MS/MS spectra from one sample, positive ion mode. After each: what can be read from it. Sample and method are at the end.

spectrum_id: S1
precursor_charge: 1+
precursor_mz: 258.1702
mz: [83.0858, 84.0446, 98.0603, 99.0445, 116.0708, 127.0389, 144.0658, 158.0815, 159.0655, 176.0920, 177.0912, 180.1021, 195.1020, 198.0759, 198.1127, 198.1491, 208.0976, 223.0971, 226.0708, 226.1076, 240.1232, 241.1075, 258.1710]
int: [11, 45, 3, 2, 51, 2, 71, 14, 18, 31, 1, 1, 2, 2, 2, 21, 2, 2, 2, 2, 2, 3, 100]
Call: Composition C13H24NO4+; not identified further. (p = 0.99). Retention time: 232 s.
Assigned peaks: 258.1710 C13H24NO4+ (precursor); 198.1491 C11H20NO2+; 176.0920 C7H14NO4+; 159.0655 C7H11O4+; 158.0815 C7H12NO3+; 144.0658 C6H10NO3+; 116.0708 C5H10NO2+; 84.0446 C4H6NO+; 83.0858 C6H11+

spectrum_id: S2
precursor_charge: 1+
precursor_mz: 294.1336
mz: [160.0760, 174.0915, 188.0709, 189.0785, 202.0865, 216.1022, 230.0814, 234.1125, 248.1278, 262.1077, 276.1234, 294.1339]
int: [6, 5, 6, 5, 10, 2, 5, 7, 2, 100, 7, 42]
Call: Composition C15H20NO5+; not identified further. (p = 1.00). Retention time: 231 s.
Assigned peaks: 294.1339 C15H20NO5+ (precursor); 276.1234 C15H18NO4+; 262.1077 C14H16NO4+; 234.1125 C13H16NO3+; 230.0814 C13H12NO3+; 202.0865 C12H12NO2+; 188.0709 C11H10NO2+; 174.0915 C11H12NO+; 160.0760 C10H10NO+

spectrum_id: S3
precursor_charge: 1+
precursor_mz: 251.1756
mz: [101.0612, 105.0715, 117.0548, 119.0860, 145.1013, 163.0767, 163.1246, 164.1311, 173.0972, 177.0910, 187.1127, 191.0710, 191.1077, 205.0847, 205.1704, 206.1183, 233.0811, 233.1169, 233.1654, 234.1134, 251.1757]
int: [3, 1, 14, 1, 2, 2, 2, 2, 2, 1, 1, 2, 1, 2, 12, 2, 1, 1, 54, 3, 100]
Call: Ion C14H23N2O2+, likely [M+H]+ of C14H22N2O2; structure open. (p = 0.94). Retention time: 242 s.
Assigned peaks: 251.1757 C14H23N2O2+ (precursor); 233.1654 C14H21N2O+; 205.1704 C13H21N2+

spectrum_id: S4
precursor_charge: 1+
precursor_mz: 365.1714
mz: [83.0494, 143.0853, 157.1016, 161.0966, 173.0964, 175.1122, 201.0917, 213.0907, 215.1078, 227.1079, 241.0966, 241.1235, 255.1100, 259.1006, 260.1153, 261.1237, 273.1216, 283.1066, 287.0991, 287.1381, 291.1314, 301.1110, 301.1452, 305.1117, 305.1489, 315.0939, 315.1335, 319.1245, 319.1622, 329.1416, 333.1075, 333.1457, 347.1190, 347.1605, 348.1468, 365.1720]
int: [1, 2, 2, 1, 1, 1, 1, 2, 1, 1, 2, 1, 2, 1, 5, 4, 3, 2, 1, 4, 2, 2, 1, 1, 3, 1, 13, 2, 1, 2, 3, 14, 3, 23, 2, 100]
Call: Ion C18H25N2O6+, likely [M+H]+ of C18H24N2O6; structure open. (p = 0.84). Retention time: 243 s.
Assigned peaks: 365.1720 C18H25N2O6+ (precursor); 347.1605 C18H23N2O5+; 333.1457 C17H21N2O5+; 315.1335 C17H19N2O4+; 305.1489 C16H21N2O4+; 273.1216 C12H19NO6+•; 261.1237 C14H17N2O3+; 260.1153 C14H16N2O3+•; 241.1235 C16H17O2+; 215.1078 C14H15O2+; 213.0907 C14H13O2+; 201.0917 C13H13O2+; 175.1122 C12H15O+; 173.0964 C12H13O+; 161.0966 C11H13O+; 157.1016 C12H13+; 143.0853 C11H11+; 83.0494 C5H7O+

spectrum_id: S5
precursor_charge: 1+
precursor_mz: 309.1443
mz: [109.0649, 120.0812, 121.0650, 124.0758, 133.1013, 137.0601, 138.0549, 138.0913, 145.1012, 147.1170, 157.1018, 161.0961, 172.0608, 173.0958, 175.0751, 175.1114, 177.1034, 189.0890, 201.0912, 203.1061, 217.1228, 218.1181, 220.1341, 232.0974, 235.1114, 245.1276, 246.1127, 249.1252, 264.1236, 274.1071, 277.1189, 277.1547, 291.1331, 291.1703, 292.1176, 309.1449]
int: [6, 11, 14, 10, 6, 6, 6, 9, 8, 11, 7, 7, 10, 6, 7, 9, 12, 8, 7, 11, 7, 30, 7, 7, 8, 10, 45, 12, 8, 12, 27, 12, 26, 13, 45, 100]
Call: Composition C15H21N2O5+; not identified further. (p = 0.99). Retention time: 230 s.
Assigned peaks: 309.1449 C15H21N2O5+ (precursor); 292.1176 C15H18NO5+; 277.1189 C14H17N2O4+; 274.1071 C15H16NO4+; 264.1236 C14H18NO4+; 246.1127 C14H16NO3+; 232.0974 C13H14NO3+; 220.1341 C13H18NO2+; 218.1181 C13H16NO2+; 217.1228 C14H17O2+; 203.1061 C13H15O2+; 201.0912 C13H13O2+; 177.1034 C10H13N2O+; 175.1114 C12H15O+; 175.0751 C11H11O2+; 173.0958 C12H13O+; 172.0608 C7H10NO4+; 161.0961 C11H13O+; 157.1018 C12H13+; 147.1170 C11H15+; 145.1012 C11H13+; 138.0913 C8H12NO+; 138.0549 C7H8NO2+; 137.0601 C8H9O2+; 133.1013 C10H13+; 124.0758 C7H10NO+; 121.0650 C8H9O+; 120.0812 C8H10N+; 109.0649 C7H9O+

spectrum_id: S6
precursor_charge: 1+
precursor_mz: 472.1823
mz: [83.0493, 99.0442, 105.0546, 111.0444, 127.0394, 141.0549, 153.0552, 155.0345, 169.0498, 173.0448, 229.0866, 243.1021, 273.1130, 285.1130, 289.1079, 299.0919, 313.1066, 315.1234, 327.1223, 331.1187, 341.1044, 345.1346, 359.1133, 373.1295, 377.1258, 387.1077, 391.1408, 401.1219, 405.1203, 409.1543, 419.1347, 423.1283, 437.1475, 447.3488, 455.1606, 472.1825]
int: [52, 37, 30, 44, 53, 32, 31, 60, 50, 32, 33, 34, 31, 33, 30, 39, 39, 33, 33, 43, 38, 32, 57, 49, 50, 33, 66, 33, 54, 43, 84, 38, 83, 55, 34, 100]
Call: Ion C21H30NO11+, likely [M+NH4]+ of C21H26O11; structure open. (p = 0.96). Retention time: 239 s.
Assigned peaks: 472.1825 C21H30NO11+ (precursor); 423.1283 C20H23O10+; 419.1347 C21H23O9+; 387.1077 C20H19O8+; 373.1295 C20H21O7+; 359.1133 C19H19O7+; 345.1346 C19H21O6+; 331.1187 C18H19O6+; 327.1223 C19H19O5+; 315.1234 C18H19O5+; 313.1066 C18H17O5+; 289.1079 C16H17O5+; 273.1130 C16H17O4+; 243.1021 C15H15O3+; 229.0866 C14H13O3+; 173.0448 C7H9O5+; 169.0498 C8H9O4+; 155.0345 C7H7O4+; 153.0552 C8H9O3+; 141.0549 C7H9O3+; 127.0394 C6H7O3+; 111.0444 C6H7O2+; 105.0546 C4H9O3+; 99.0442 C5H7O2+; 83.0493 C5H7O+

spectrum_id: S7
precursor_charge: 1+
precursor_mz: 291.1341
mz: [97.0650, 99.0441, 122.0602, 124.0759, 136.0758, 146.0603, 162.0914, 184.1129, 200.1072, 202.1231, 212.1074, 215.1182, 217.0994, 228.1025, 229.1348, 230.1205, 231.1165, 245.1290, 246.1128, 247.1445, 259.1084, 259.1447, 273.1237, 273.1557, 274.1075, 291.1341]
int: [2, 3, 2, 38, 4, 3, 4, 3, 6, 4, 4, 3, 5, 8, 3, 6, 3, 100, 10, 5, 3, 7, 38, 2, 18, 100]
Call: Composition C15H19N2O4+; not identified further. (p = 1.00). Retention time: 236 s.
Assigned peaks: 291.1341 C15H19N2O4+ (precursor); 274.1075 C15H16NO4+; 273.1237 C15H17N2O3+; 247.1445 C14H19N2O2+; 246.1128 C14H16NO3+; 245.1290 C14H17N2O2+; 228.1025 C14H14NO2+; 200.1072 C13H14NO+; 124.0759 C7H10NO+

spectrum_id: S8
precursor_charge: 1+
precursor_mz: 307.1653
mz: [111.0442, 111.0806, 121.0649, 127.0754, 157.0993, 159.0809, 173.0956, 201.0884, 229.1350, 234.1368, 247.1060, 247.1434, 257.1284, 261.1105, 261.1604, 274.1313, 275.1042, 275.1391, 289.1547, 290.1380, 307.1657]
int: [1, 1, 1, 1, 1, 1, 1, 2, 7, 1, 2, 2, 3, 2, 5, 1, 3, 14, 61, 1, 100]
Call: Ion C16H23N2O4+, likely [M+H]+ of C16H22N2O4; structure open. (p = 0.89). Retention time: 247 s.
Assigned peaks: 307.1657 C16H23N2O4+ (precursor); 289.1547 C16H21N2O3+; 275.1391 C15H19N2O3+; 261.1604 C15H21N2O2+; 257.1284 C15H17N2O2+

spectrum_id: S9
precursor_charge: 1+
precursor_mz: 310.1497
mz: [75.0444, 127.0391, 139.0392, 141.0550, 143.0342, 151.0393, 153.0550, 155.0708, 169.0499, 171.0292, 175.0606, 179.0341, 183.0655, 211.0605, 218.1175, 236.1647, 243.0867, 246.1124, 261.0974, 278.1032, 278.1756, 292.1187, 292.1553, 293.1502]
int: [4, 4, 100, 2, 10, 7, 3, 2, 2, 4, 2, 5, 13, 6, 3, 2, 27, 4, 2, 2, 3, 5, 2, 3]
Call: Ion C12H24NO8+, likely [M+NH4]+ of C12H20O8; structure open. (p = 0.94). Retention time: 235 s.
Assigned peaks: 243.0867 C11H15O6+; 211.0605 C10H11O5+; 183.0655 C9H11O4+; 179.0341 C9H7O4+; 151.0393 C8H7O3+; 143.0342 C6H7O4+; 139.0392 C7H7O3+; 127.0391 C6H7O3+

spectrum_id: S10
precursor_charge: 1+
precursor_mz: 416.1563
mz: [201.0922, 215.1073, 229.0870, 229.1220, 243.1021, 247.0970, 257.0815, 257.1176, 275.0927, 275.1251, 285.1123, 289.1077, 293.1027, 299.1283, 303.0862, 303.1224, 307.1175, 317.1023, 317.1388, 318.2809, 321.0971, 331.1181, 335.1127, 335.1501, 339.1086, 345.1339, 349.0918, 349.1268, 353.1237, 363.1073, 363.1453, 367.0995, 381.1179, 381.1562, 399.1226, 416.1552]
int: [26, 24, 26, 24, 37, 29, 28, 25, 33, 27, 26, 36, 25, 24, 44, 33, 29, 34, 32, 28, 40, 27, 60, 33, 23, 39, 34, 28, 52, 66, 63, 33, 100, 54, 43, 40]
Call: Ion C18H26NO10+, likely [M+NH4]+ of C18H22O10; structure open. (p = 0.95). Retention time: 240 s.
Assigned peaks: 416.1552 C18H26NO10+ (precursor); 381.1179 C18H21O9+; 363.1073 C18H19O8+; 353.1237 C17H21O8+; 349.0918 C17H17O8+; 339.1086 C16H19O8+; 335.1127 C17H19O7+; 321.0971 C16H17O7+; 317.1023 C17H17O6+; 307.1175 C16H19O6+; 303.1224 C17H19O5+; 303.0862 C16H15O6+; 293.1027 C15H17O6+; 289.1077 C16H17O5+; 285.1123 C17H17O4+; 275.0927 C15H15O5+; 257.1176 C16H17O3+; 257.0815 C15H13O4+; 247.0970 C14H15O4+; 243.1021 C15H15O3+; 229.1220 C15H17O2+; 215.1073 C14H15O2+

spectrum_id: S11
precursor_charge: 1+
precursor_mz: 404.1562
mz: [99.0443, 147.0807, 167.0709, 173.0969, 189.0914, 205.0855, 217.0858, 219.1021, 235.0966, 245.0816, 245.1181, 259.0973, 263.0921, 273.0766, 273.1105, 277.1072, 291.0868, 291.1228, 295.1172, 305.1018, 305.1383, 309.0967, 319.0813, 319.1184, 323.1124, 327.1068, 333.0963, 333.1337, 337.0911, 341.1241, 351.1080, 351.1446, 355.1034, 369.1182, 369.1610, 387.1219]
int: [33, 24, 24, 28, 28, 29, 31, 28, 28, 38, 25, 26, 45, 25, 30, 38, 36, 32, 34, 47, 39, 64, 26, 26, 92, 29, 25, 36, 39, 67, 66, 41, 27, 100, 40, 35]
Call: Ion C17H26NO10+, likely [M+NH4]+ of C17H22O10; structure open. (p = 0.91). Retention time: 233 s.
Assigned peaks: 369.1182 C17H21O9+; 355.1034 C16H19O9+; 351.1080 C17H19O8+; 341.1241 C16H21O8+; 337.0911 C16H17O8+; 333.0963 C17H17O7+; 327.1068 C15H19O8+; 323.1124 C16H19O7+; 319.0813 C16H15O7+; 309.0967 C15H17O7+; 305.1018 C16H17O6+; 295.1172 C15H19O6+; 291.1228 C16H19O5+; 291.0868 C15H15O6+; 277.1072 C15H17O5+; 273.0766 C15H13O5+; 263.0921 C14H15O5+; 259.0973 C15H15O4+; 245.1181 C15H17O3+; 245.0816 C14H13O4+; 235.0966 C13H15O4+; 219.1021 C13H15O3+; 217.0858 C13H13O3+; 205.0855 C12H13O3+; 189.0914 C12H13O2+; 173.0969 C12H13O+; 167.0709 C9H11O3+; 147.0807 C10H11O+; 99.0443 C5H7O2+

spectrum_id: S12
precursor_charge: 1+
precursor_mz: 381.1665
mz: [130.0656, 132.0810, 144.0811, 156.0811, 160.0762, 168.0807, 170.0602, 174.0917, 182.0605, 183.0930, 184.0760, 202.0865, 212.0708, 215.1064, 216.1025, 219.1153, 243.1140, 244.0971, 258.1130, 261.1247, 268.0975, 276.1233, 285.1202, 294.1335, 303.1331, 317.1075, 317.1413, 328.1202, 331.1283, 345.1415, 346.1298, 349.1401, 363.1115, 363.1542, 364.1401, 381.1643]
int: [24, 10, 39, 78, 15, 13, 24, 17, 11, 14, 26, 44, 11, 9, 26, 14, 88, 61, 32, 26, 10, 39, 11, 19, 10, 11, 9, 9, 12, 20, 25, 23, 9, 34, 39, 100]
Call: Ion C18H25N2O7+, likely [M+H]+ of C18H24N2O7; structure open. (p = 1.00). Retention time: 248 s.
Assigned peaks: 381.1643 C18H25N2O7+ (precursor); 364.1401 C18H22NO7+; 363.1542 C18H23N2O6+; 349.1401 C17H21N2O6+; 346.1298 C18H20NO6+; 331.1283 C17H19N2O5+; 294.1335 C15H20NO5+; 285.1202 C13H19NO6+•; 276.1233 C15H18NO4+; 268.0975 C16H14NO3+; 258.1130 C15H16NO3+; 244.0971 C14H14NO3+; 243.1140 C14H15N2O2+; 216.1025 C13H14NO2+; 215.1064 C14H15O2+; 202.0865 C12H12NO2+; 184.0760 C12H10NO+; 182.0605 C12H8NO+; 174.0917 C11H12NO+; 170.0602 C11H8NO+; 168.0807 C12H10N+; 160.0762 C10H10NO+; 156.0811 C11H10N+; 144.0811 C10H10N+; 132.0810 C9H10N+; 130.0656 C9H8N+

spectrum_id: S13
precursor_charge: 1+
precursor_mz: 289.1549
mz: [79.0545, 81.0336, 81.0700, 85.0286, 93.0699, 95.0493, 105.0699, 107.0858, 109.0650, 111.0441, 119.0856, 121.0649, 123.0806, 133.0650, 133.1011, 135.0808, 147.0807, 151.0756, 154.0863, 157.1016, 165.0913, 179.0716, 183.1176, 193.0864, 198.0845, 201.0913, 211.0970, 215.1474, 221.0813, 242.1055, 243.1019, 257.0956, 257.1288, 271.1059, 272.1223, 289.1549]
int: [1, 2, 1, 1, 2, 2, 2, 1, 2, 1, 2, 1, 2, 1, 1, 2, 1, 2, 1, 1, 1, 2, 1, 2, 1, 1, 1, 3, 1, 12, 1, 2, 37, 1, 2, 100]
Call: Composition C16H21N2O3+; not identified further. Another ion of the same compound would help confirm this. (p = 0.94). Retention time: 250 s.
Assigned peaks: 289.1549 C16H21N2O3+ (precursor); 257.1288 C15H17N2O2+; 242.1055 C14H14N2O2+•; 193.0864 C11H13O3+; 151.0756 C9H11O2+; 135.0808 C9H11O+; 123.0806 C8H11O+; 119.0856 C9H11+; 109.0650 C7H9O+; 105.0699 C8H9+; 95.0493 C6H7O+; 93.0699 C7H9+; 81.0336 C5H5O+

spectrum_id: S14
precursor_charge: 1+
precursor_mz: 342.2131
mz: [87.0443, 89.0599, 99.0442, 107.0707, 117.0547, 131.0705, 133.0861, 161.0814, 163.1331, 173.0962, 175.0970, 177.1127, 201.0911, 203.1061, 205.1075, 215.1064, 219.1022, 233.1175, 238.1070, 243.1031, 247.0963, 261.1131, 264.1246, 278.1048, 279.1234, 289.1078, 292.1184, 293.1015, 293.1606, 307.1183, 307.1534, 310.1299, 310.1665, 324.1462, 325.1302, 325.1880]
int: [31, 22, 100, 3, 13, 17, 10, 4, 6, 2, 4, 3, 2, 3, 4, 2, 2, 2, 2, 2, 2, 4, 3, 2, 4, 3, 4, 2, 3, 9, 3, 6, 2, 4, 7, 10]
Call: Ion C14H32NO8+, likely [M+NH4]+ of C14H28O8; structure open. (p = 0.96). Retention time: 251 s.
Assigned peaks: 163.1331 C8H19O3+; 161.0814 C7H13O4+; 133.0861 C6H13O3+; 131.0705 C6H11O3+; 117.0547 C5H9O3+; 99.0442 C5H7O2+; 89.0599 C4H9O2+; 87.0443 C4H7O2+
Candidates for C14H28O8 [M+NH4]+, with the chance of each: 0.23 COC(=O)CCOCCOCCOCCOCCOCCO; 0.77 something else

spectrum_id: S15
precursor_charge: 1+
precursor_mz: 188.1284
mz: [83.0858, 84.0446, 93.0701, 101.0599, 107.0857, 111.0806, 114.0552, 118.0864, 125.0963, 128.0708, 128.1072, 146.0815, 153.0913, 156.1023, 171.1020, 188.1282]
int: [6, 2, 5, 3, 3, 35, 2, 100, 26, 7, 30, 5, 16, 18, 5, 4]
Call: Composition C9H18NO3+; not identified further. (p = 1.00). Retention time: 250 s.
Assigned peaks: 188.1282 C9H18NO3+ (precursor); 171.1020 C9H15O3+; 156.1023 C8H14NO2+; 153.0913 C9H13O2+; 146.0815 C6H12NO3+; 128.1072 C7H14NO+; 128.0708 C6H10NO2+; 125.0963 C8H13O+; 118.0864 C5H12NO2+; 111.0806 C7H11O+; 93.0701 C7H9+; 83.0858 C6H11+

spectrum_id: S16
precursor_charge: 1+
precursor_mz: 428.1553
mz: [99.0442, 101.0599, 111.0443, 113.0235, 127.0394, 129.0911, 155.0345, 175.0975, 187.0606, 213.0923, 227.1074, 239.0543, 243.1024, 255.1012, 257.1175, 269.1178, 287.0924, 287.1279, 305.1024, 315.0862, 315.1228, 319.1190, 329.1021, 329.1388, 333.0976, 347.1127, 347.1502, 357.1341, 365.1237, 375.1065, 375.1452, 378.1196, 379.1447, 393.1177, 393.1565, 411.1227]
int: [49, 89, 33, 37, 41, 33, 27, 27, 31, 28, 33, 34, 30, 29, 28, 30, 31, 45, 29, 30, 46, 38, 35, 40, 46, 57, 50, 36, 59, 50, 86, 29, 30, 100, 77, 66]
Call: Composition C19H26NO10+; not identified further. (p = 0.99). Retention time: 248 s.
Assigned peaks: 393.1177 C19H21O9+; 378.1196 C18H20NO8+; 375.1065 C19H19O8+; 365.1237 C18H21O8+; 347.1127 C18H19O7+; 333.0976 C17H17O7+; 329.1021 C18H17O6+; 319.1190 C17H19O6+; 315.1228 C18H19O5+; 315.0862 C17H15O6+; 305.1024 C16H17O6+; 287.1279 C17H19O4+; 287.0924 C16H15O5+; 269.1178 C17H17O3+; 257.1175 C16H17O3+; 255.1012 C16H15O3+; 243.1024 C15H15O3+; 239.0543 C11H11O6+; 227.1074 C15H15O2+; 187.0606 C8H11O5+; 175.0975 C8H15O4+; 155.0345 C7H7O4+; 129.0911 C7H13O2+; 127.0394 C6H7O3+; 113.0235 C5H5O3+; 111.0443 C6H7O2+; 101.0599 C5H9O2+; 99.0442 C5H7O2+

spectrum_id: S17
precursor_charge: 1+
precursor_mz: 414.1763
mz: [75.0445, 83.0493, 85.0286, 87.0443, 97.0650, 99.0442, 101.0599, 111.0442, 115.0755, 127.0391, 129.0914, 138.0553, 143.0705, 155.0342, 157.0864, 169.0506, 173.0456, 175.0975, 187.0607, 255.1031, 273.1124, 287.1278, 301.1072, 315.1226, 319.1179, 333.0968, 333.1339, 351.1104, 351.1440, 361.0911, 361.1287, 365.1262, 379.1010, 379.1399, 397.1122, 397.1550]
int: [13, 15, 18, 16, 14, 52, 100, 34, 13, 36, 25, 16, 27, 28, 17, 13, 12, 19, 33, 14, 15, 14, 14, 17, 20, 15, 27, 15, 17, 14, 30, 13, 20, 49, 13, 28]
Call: Ion C19H28NO9+, likely [M+NH4]+ of C19H24O9; structure open. (p = 0.96). Retention time: 234 s.
Assigned peaks: 379.1399 C19H23O8+; 361.1287 C19H21O7+; 351.1440 C18H23O7+; 333.1339 C18H21O6+; 333.0968 C17H17O7+; 319.1179 C17H19O6+; 315.1226 C18H19O5+; 301.1072 C17H17O5+; 287.1278 C17H19O4+; 273.1124 C16H17O4+; 187.0607 C8H11O5+; 175.0975 C8H15O4+; 169.0506 C8H9O4+; 157.0864 C8H13O3+; 155.0342 C7H7O4+; 143.0705 C7H11O3+; 129.0914 C7H13O2+; 127.0391 C6H7O3+; 115.0755 C6H11O2+; 111.0442 C6H7O2+; 101.0599 C5H9O2+; 99.0442 C5H7O2+; 97.0650 C6H9O+; 87.0443 C4H7O2+; 85.0286 C4H5O2+; 83.0493 C5H7O+; 75.0445 C3H7O2+

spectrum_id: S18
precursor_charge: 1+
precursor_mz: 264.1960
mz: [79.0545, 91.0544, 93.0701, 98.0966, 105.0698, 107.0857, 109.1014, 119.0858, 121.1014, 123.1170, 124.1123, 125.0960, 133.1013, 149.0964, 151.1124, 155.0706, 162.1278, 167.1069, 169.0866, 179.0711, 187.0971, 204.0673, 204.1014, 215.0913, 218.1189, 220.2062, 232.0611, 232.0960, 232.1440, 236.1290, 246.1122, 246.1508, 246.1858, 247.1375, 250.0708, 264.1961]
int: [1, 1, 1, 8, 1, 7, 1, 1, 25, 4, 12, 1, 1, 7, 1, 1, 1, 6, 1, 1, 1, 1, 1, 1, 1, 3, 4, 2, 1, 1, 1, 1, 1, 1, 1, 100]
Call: Composition C16H26NO2+; not identified further. (p = 1.00). Retention time: 242 s.
Assigned peaks: 264.1961 C16H26NO2+ (precursor); 246.1858 C16H24NO+; 220.2062 C15H26N+; 167.1069 C10H15O2+; 149.0964 C10H13O+; 133.1013 C10H13+; 124.1123 C8H14N+; 123.1170 C9H15+; 121.1014 C9H13+; 107.0857 C8H11+; 105.0698 C8H9+; 98.0966 C6H12N+; 93.0701 C7H9+

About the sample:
Organism listed for the study: Coral reef
Preparation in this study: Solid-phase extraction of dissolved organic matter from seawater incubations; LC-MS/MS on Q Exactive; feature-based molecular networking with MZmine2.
Study design: Exudates released by coral reef primary producers (two corals and three algal types) from Mo'orea were profiled by untargeted LC-MS/MS in incubation experiments. The design compares producer incubations with control seawater aquaria, in day and night incubations.
Sample metadata: material: seawater exudate (dissolved organic matter); setting: coral reef, Mo'orea (mesocosm incubation)
Dataset: IIN - Coral Reef Metabolites Moorea
